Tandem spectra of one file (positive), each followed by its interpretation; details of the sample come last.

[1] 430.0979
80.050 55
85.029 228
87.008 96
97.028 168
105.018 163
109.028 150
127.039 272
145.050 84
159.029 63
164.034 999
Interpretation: Ion formula C17H20NO12+; adduct and structure open. Confidence 0.99. Retention 131 s.
Annotated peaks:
80.050 = C5H6N+
85.029 = C4H5O2+
87.008 = C3H3O3+
97.028 = C5H5O2+
105.018 = C3H5O4+
109.028 = C6H5O2+
127.039 = C6H7O3+
145.050 = C6H9O4+
159.029 = C6H7O5+
164.034 = C8H6NO3+

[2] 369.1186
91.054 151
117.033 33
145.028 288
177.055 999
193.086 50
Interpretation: Ion formula C17H21O9+; adduct and structure open. Confidence 1.00. Retention 133 s.
Annotated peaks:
91.054 = C7H7+
145.028 = C9H5O2+
177.055 = C10H9O3+ (C7H12O6 lost)
193.086 = C11H13O3+ (C6H8O6 lost)

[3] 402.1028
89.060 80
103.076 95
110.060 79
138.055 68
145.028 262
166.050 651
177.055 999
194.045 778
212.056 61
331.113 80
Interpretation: Formula only (level 4): ion C16H20NO11+; adduct uncertain. Retention 135 s.
Annotated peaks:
89.060 = C4H9O2+
103.076 = C5H11O2+
145.028 = C9H5O2+
166.050 = C8H8NO3+
177.055 = C10H9O3+
194.045 = C9H8NO4+
212.056 = C9H10NO5+ (C7H10O6 lost)

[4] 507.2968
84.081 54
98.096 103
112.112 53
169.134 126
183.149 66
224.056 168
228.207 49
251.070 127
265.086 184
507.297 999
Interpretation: Ion C29H39N4O4+, likely [M+H]+ of C29H38N4O4; structure open. Confidence 0.98. Retention 135 s.
Annotated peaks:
84.081 = C5H10N+
98.096 = C6H12N+
112.112 = C7H14N+
169.134 = C9H17N2O+
183.149 = C10H19N2O+
228.207 = C12H26N3O+
251.070 = C16H11O3+
265.086 = C17H13O3+
507.297 = precursor

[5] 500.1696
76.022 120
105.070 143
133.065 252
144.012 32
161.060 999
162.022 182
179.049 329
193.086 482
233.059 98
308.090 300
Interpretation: Ion C21H30N3O9S+, likely [M+H]+ of C21H29N3O9S; structure open. Confidence 1.00. Retention 137 s.
Ranked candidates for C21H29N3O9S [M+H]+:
S-sinapylglutathione, COc1cc(C=CCSCC(NC(=O)CCC(N)C(=O)O)C(=O)NCC(=O)O)cc(OC)c1O, p=43%
sinapyl-glutathione, COc1cc(C=CCNC(CCC(=O)NC(CS)C(=O)NCC(=O)O)C(=O)O)cc(OC)c1O, p=6%
other, p=51%
Annotated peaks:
76.022 = C2H6NS+
105.070 = C8H9+
133.065 = C9H9O+
161.060 = C10H9O2+
162.022 = C5H8NO3S+
193.086 = C11H13O3+

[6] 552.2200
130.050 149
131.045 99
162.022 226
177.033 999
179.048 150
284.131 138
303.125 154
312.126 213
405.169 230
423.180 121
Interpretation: Ion C22H38N3O11S+, likely [M+H]+ of C22H37N3O11S; structure open. Confidence 0.98. Retention 139 s.
Annotated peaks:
130.050 = C5H8NO3+
131.045 = C4H7N2O3+
162.022 = C5H8NO3S+
284.131 = C14H22NO3S+
303.125 = C14H23O5S+
312.126 = C15H22NO4S+
405.169 = C17H29N2O7S+ (C5H9NO4 lost)
423.180 = C17H31N2O8S+ (C5H7NO3 lost)

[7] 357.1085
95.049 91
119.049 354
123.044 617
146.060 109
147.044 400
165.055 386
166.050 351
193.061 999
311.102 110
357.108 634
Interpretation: Ion C18H17N2O6+, likely [M+H]+ of C18H16N2O6; structure open. Likely class: Carboxylic acids and derivatives. Confidence 0.72. Retention 139 s.
Annotated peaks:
95.049 = C6H7O+
119.049 = C8H7O+
123.044 = C7H7O2+
146.060 = C9H8NO+
147.044 = C9H7O2+
165.055 = C9H9O3+ (C9H8N2O3 lost)
166.050 = C8H8NO3+ (C10H9NO3 lost)
193.061 = C9H9N2O3+ (C9H8O3 lost)
311.102 = C17H15N2O4+ (CH2O2 lost)
357.108 = precursor

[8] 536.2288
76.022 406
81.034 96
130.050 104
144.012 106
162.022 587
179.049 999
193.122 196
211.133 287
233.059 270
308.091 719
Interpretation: Ion C22H38N3O10S+, likely [M+H]+ of C22H37N3O10S; structure open. Confidence 0.98. Retention 140 s.
Annotated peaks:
76.022 = C2H6NS+
81.034 = C5H5O+
130.050 = C5H8NO3+
144.012 = C5H6NO2S+
162.022 = C5H8NO3S+
193.122 = C12H17O2+
211.133 = C12H19O3+
308.091 = C10H18N3O6S+

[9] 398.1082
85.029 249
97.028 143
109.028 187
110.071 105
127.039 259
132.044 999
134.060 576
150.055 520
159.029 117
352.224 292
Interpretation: Ion C17H20NO10+, likely [M+H]+ of C17H19NO10; structure open. Confidence 0.94. Retention 140 s.
Ranked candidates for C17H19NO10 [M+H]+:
O=C(O)CC(=O)OCC1OC(OC2C(O)=Nc3ccccc32)C(O)C(O)C1O (in silico), p=18%
other, p=82%
Annotated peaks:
85.029 = C4H5O2+
97.028 = C5H5O2+
109.028 = C6H5O2+
127.039 = C6H7O3+
132.044 = C8H6NO+
134.060 = C8H8NO+
150.055 = C8H8NO2+
159.029 = C6H7O5+

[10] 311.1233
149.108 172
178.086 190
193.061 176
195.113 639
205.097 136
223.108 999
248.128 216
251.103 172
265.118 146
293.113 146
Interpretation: Ion C14H19N2O6+, likely [M+H]+ of C14H18N2O6; structure open. Likely class: Carboxylic acids and derivatives. Confidence 0.85. Retention 141 s.
Annotated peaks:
149.108 = C9H13N2+ (C5H6O6 lost)
178.086 = C10H12NO2+ (C4H7NO4 lost)
193.061 = C9H9N2O3+ (C5H10O3 lost)
195.113 = C10H15N2O2+ (C4H4O4 lost)
205.097 = C11H13N2O2+ (C3H6O4 lost)
223.108 = C11H15N2O3+ (C3H4O3 lost)
251.103 = C12H15N2O4+ (C2H4O2 lost)
265.118 = C13H17N2O4+ (CH2O2 lost)
293.113 = C14H17N2O5+ (H2O lost)

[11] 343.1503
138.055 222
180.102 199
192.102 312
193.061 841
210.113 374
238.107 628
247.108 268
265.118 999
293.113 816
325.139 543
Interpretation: Ion C15H23N2O7+, likely [M+H]+ of C15H22N2O7; structure open. Confidence 0.96. Retention 141 s.
Annotated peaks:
138.055 = C7H8NO2+
180.102 = C10H14NO2+ (C5H9NO5 lost)
192.102 = C11H14NO2+ (C4H9NO5 lost)
193.061 = C9H9N2O3+ (C6H14O4 lost)
210.113 = C11H16NO3+ (C4H7NO4 lost)
238.107 = C12H16NO4+ (C3H7NO3 lost)
247.108 = C13H15N2O3+ (C2H8O4 lost)
265.118 = C13H17N2O4+ (C2H6O3 lost)
293.113 = C14H17N2O5+ (CH6O2 lost)
325.139 = C15H21N2O6+ (H2O lost)

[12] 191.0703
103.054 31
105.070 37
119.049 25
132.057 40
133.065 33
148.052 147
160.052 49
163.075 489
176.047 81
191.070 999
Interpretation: Level 2: 3,4-Dimethoxycinnamic acid | C11H12O4 | [M+H-H2O]+ | C(=O)(O)C=Cc1ccc(OC)c(OC)c1. Retention 144 s.
Annotated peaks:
103.054 = C8H7+ (C3H4O3 lost)
105.070 = C8H9+ (C3H2O3 lost)
119.049 = C8H7O+ (C3H4O2 lost)
133.065 = C9H9O+ (C2H2O2 lost)
148.052 = C9H8O2+•
163.075 = C10H11O2+ (CO lost)
176.047 = C10H8O3+•
191.070 = precursor

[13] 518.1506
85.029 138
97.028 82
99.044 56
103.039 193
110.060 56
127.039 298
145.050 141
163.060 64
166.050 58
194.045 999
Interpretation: Ion formula C21H28NO14+; adduct and structure open. Likely class: Saccharolipids. Confidence 1.00. Retention 146 s.
Annotated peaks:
85.029 = C4H5O2+
97.028 = C5H5O2+
99.044 = C5H7O2+
103.039 = C4H7O3+
110.060 = C6H8NO+
127.039 = C6H7O3+
145.050 = C6H9O4+
163.060 = C6H11O5+
166.050 = C8H8NO3+
194.045 = C9H8NO4+

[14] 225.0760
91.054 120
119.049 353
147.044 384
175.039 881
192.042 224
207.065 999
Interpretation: [M+H]+, C11H12O5, COc1cc(C=CC(=O)O)cc(OC)c1O, Sinapic acid [level 2]. Retention 148 s.
Annotated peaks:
91.054 = C7H7+ benzyl/tropylium
119.049 = C8H7O+ (C3H6O4 lost)
147.044 = C9H7O2+ coumaroyl acylium
175.039 = C10H7O3+ (CH6O2 lost)
192.042 = C10H8O4+•
207.065 = C11H11O4+ (H2O lost)

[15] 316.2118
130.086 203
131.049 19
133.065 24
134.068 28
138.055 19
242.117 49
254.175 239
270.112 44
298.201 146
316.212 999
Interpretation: Ion formula probably C16H30NO5+. Confidence 0.87. Retention 148 s.
Annotated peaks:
130.086 = C6H12NO2+ (C10H18O3 lost)
131.049 = C9H7O+ (C7H23NO4 lost)
133.065 = C9H9O+ (C7H21NO4 lost)
138.055 = C7H8NO2+ (C9H22O3 lost)
254.175 = C14H24NO3+ (C2H6O2 lost)
298.201 = C16H28NO4+ (H2O lost)
316.212 = precursor

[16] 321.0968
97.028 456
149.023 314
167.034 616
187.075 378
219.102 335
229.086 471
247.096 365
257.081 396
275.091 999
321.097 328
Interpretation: Ion C16H17O7+, likely [M+H]+ of C16H16O7; structure open. Confidence 0.75. Retention 149 s.
Annotated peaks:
97.028 = C5H5O2+
149.023 = C8H5O3+ (C8H12O4 lost)
167.034 = C8H7O4+ (C8H10O3 lost)
187.075 = C12H11O2+ (C4H6O5 lost)
219.102 = C13H15O3+ (C3H2O4 lost)
229.086 = C14H13O3+ (C2H4O4 lost)
247.096 = C14H15O4+ (C2H2O3 lost)
257.081 = C15H13O4+ (CH2O2 + H2O lost)
275.091 = C15H15O5+ (CH2O2 lost)
321.097 = precursor

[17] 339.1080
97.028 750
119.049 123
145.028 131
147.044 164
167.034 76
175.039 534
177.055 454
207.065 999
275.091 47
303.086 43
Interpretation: Ion formula C16H19O8+; adduct and structure open. Confidence 1.00. Retention 149 s.
Annotated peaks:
97.028 = C5H5O2+
119.049 = C8H7O+
145.028 = C9H5O2+ (C7H14O6 lost)
147.044 = C9H7O2+ (C7H12O6 lost)
167.034 = C8H7O4+ (C8H12O4 lost)
175.039 = C10H7O3+ (C6H12O5 lost)
177.055 = C10H9O3+ (C6H10O5 lost)
207.065 = C11H11O4+ (C5H8O4 lost)
275.091 = C15H15O5+ (CH2O2 + H2O lost)
303.086 = C16H15O6+ (2 H2O lost)

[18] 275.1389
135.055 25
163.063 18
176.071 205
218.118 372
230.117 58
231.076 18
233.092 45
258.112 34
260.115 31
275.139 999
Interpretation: Ion formula C15H19N2O3+; adduct and structure open. Confidence 0.99. Retention 150 s.
Annotated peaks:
135.055 = C7H7N2O+ (C8H12O2 lost)
176.071 = C10H10NO2+ (C5H9NO lost)
218.118 = C13H16NO2+ (C2H3NO lost)
230.117 = C14H16NO2+ (CH3NO lost)
231.076 = C12H11N2O3+ (C3H8 lost)
233.092 = C12H13N2O3+ (C3H6 lost)
258.112 = C15H16NO3+ (NH3 lost)
275.139 = precursor

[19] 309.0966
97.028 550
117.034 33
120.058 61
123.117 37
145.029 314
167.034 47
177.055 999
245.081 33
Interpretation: Ion formula C15H17O7+; adduct and structure open. Confidence 0.99. Retention 150 s.
Annotated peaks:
97.028 = C5H5O2+
145.029 = C9H5O2+ (C6H12O5 lost)
167.034 = C8H7O4+ (C7H10O3 lost)
177.055 = C10H9O3+ (C5H8O4 lost)

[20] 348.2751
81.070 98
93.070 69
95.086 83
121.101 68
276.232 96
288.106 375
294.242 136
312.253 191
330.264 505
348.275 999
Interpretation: Ion C18H38NO5+, likely [M+H]+ of C18H37NO5; structure open. Confidence 0.94. Retention 151 s.
Annotated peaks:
81.070 = C6H9+
93.070 = C7H9+
95.086 = C7H11+
121.101 = C9H13+
276.232 = C18H30NO+ (H8O4 lost)
294.242 = C18H32NO2+ (3 H2O lost)
312.253 = C18H34NO3+ (2 H2O lost)
330.264 = C18H36NO4+ (H2O lost)
348.275 = precursor

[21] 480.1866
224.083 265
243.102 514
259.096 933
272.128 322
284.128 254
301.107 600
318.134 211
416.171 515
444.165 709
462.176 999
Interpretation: Ion formula C23H30NO10+; adduct and structure open. Confidence 0.98. Retention 151 s.
Annotated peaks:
224.083 = C15H12O2+•
243.102 = C15H15O3+
259.096 = C15H15O4+
272.128 = C16H18NO3+
284.128 = C17H18NO3+ (C6H12O7 lost)
301.107 = C17H17O5+ (C6H13NO5 lost)
318.134 = C17H20NO5+ (C6H10O5 lost)
416.171 = C22H26NO7+ (CH2O2 + H2O lost)
444.165 = C23H26NO8+ (2 H2O lost)
462.176 = C23H28NO9+ (H2O lost)

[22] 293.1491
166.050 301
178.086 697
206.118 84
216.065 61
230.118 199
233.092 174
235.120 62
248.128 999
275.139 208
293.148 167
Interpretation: Ion formula C15H21N2O4+; adduct and structure open. Confidence 1.00. Retention 152 s.
Annotated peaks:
166.050 = C8H8NO3+ (C7H13NO lost)
178.086 = C10H12NO2+ (C5H9NO2 lost)
206.118 = C12H16NO2+ (C3H5NO2 lost)
216.065 = C12H10NO3+ (C3H11NO lost)
230.118 = C14H16NO2+ (CH5NO2 lost)
233.092 = C12H13N2O3+ (C3H8O lost)
248.128 = C14H18NO3+ (CH3NO lost)
275.139 = C15H19N2O3+ (H2O lost)
293.148 = precursor

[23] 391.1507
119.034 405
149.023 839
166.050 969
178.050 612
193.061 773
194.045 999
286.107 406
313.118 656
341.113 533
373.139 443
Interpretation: Ion C19H23N2O7+, likely [M+H]+ of C19H22N2O7; structure open. Confidence 0.92. Retention 157 s.
Annotated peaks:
119.034 = C4H7O4+
149.023 = C8H5O3+
166.050 = C8H8NO3+
178.050 = C9H8NO3+
193.061 = C9H9N2O3+ (C10H14O4 lost)
194.045 = C9H8NO4+ (C10H15NO3 lost)
286.107 = C16H16NO4+ (C3H7NO3 lost)
313.118 = C17H17N2O4+ (C2H6O3 lost)
341.113 = C18H17N2O5+ (CH6O2 lost)
373.139 = C19H21N2O6+ (H2O lost)

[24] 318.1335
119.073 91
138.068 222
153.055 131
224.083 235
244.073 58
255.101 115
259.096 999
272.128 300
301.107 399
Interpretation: Ion formula C17H20NO5+; adduct and structure open. Confidence 1.00. Retention 157 s.
Annotated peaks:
138.068 = C8H10O2+•
153.055 = C8H9O3+ (C9H11NO2 lost)
224.083 = C15H12O2+•
255.101 = C16H15O3+ (CH5NO2 lost)
259.096 = C15H15O4+ (C2H5NO lost)
272.128 = C16H18NO3+ (CH2O2 lost)
301.107 = C17H17O5+ (NH3 lost)

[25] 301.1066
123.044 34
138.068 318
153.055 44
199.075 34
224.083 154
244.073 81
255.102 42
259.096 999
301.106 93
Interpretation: Ion formula C17H17O5+; adduct and structure open. Confidence 0.99. Co-elutes with scan 24, which gives this ion as a fragment: possibly formed in the source. Retention 158 s.
Annotated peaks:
138.068 = C8H10O2+•
153.055 = C8H9O3+ (C9H8O2 lost)
224.083 = C15H12O2+•
255.102 = C16H15O3+ (CH2O2 lost)
259.096 = C15H15O4+ (C2H2O lost)
301.106 = precursor

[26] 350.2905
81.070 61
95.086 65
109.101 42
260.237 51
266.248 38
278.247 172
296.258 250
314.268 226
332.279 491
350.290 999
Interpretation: Ion C18H40NO5+, likely [M+H]+ of C18H39NO5; structure open. Confidence 0.98. Retention 159 s.
Annotated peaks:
81.070 = C6H9+
95.086 = C7H11+
109.101 = C8H13+
260.237 = C18H30N+ (H10O5 lost)
266.248 = C17H32NO+ (CH8O4 lost)
278.247 = C18H32NO+ (H8O4 lost)
296.258 = C18H34NO2+ (3 H2O lost)
314.268 = C18H36NO3+ (2 H2O lost)
332.279 = C18H38NO4+ (H2O lost)
350.290 = precursor

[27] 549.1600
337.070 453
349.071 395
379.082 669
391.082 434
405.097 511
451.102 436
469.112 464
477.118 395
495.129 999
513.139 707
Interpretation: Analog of Isoviolanthin (CC1OC(c2c(O)c(C3OC(CO)C(O)C(O)C3O)c3oc(-c4ccc(O)cc4)cc(=O)c3c2O)C(O)C(O)C1O); mass difference -30.0106, -CH2O. Likely C26H28O13, observed as [M+H]+. The formula is firmer than the structure. Retention 159 s.
Annotated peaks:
337.070 = C19H13O6+
405.097 = C23H17O7+ (C3H12O6 lost)
451.102 = C24H19O9+ (C2H10O4 lost)
469.112 = C24H21O10+ (C2H8O3 lost)
477.118 = C26H21O9+ (H8O4 lost)
495.129 = C26H23O10+ (3 H2O lost)
513.139 = C26H25O11+ (2 H2O lost)

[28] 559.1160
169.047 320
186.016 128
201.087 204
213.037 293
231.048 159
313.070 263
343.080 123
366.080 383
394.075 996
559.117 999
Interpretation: No annotation. Retention 160 s.

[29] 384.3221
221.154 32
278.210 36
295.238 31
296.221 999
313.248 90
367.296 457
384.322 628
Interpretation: Ion C21H42N3O3+, likely [M+H]+ of C21H41N3O3; structure open. Confidence 0.88. Retention 162 s.
Annotated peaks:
296.221 = C17H30NO3+ (C4H12N2 lost)
313.248 = C17H33N2O3+ (C4H9N lost)
367.296 = C21H39N2O3+ (NH3 lost)
384.322 = precursor

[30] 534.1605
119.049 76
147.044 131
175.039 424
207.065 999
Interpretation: Ion formula C25H28NO12+; adduct and structure open. Confidence 0.99. Retention 162 s.
Annotated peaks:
119.049 = C8H7O+
147.044 = C9H7O2+
175.039 = C10H7O3+
207.065 = C11H11O4+

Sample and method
Organism or sample type: Zea mays, Bacillus subtilis
MS platform: Q-Exactive
Preparation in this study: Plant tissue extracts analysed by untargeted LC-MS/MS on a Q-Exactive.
Time: time point T4
Material: sprout
Dataset: Corn Time Laps II
Tags: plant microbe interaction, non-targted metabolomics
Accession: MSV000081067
